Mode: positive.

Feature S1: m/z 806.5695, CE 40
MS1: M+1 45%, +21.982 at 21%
- 60.0810=4
- 73.9918=4
- 84.0810=4
- 86.0964=30 = C5H12N+
- 124.9995=15
- 184.0733=100
- 303.7614=7
- 667.2612=4
- 737.7432=4
- 806.5624=5 = C46H81NO8P+ (precursor)
-> Lipid: PC 38:6 (C46H80NO8P, [M+H]+). RT 467 s.

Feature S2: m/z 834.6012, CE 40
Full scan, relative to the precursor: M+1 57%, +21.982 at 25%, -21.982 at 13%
- 70.0651=3
- 86.0965=26 = C5H12N+
- 124.9999=18
- 184.0734=100
- 303.7529=13
- 395.1585=3
- 450.8102=3
- 590.2281=3
- 818.2014=3
- 834.5999=3 = C48H85NO8P+ (precursor)
-> Lipid: PC 40:6 (C48H84NO8P, [M+H]+). RT 470 s.

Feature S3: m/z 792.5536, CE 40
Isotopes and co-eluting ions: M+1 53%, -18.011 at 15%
- 67.0543=12 = C5H7+
- 79.0541=9 = C6H7+
- 81.0699=16 = C6H9+
- 86.0964=19 = C5H12N+
- 91.0542=18 = C7H7+
- 131.0854=13 = C10H11+
- 173.1904=9 = C11H25O+
- 184.0735=22
- 303.7561=38
- 651.5339=100 = C43H71O4+
-> Ion formula C45H79NO8P+; adduct and structure open. RT 471 s.

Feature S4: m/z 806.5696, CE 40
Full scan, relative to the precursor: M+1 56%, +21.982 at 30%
- 86.0963=21 = C5H12N+
- 98.9841=5 = H4O4P+
- 104.1068=4
- 124.9997=12
- 147.0512=3
- 184.0734=100
- 303.7465=7
- 303.7646=6
- 475.3110=3
- 806.5635=4 = C46H81NO8P+ (precursor)
-> Lipid: PC 38:6 (C46H80NO8P, [M+H]+). Only the total of carbons and double bonds is known. RT 474 s.

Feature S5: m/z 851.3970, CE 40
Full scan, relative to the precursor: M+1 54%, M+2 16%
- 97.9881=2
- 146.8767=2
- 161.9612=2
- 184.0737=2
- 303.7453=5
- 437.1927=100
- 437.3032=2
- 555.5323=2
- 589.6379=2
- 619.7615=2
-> No confident match or formula. RT 476 s.

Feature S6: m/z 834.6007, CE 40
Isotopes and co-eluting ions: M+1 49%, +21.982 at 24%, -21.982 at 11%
- 71.0730=3
- 86.0964=25 = C5H12N+
- 124.9998=16
- 184.0734=100
- 303.7449=9
- 303.7657=5
- 682.8997=3
- 692.3492=3
- 811.8397=3
- 834.5969=4 = C48H85NO8P+ (precursor)
-> Lipid: PC 40:6 (C48H84NO8P, [M+H]+). RT 477 s.

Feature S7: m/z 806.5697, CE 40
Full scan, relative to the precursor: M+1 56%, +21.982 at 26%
- 60.0810=4 = C3H10N+
- 70.0654=4
- 86.0965=26 = C5H12N+
- 103.0751=3
- 122.8958=3
- 124.9998=20
- 184.0734=100
- 303.7463=11
- 419.7134=3
- 457.1390=4
-> Lipid: PC 38:6 (C46H80NO8P, [M+H]+). RT 479 s.

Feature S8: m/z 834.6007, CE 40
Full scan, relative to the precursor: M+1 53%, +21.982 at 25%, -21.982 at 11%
- 71.0730=3
- 86.0964=22 = C5H12N+
- 98.9843=3
- 104.1071=3
- 124.9999=16
- 184.0734=100
- 303.7599=8
- 797.3035=3
- 799.2175=3
- 834.5984=5 = C48H85NO8P+ (precursor)
-> PC 40:6, C48H84NO8P, [M+H]+; phosphatidylcholine by its class-specific fragments. Only the total of carbons and double bonds is known. RT 481 s.

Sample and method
Sample origin: Homo sapiens
Mass spectrometer: Thermo Q Exactive HF-X Orbitrap
Treatment: beta-glucan
Material: monocytes (cultured cells)
Method: reversed phase C18, positive mode
Sample metadata: chromatography: Reversed phase; ACQUITY UPLC BEH C18 (100 x 2.1mm,1.7um); sample source: Cultured cells
Data set: Lactate activates trained immunity by fueling the tricarboxylic acid cycle and regulating histone lactylation
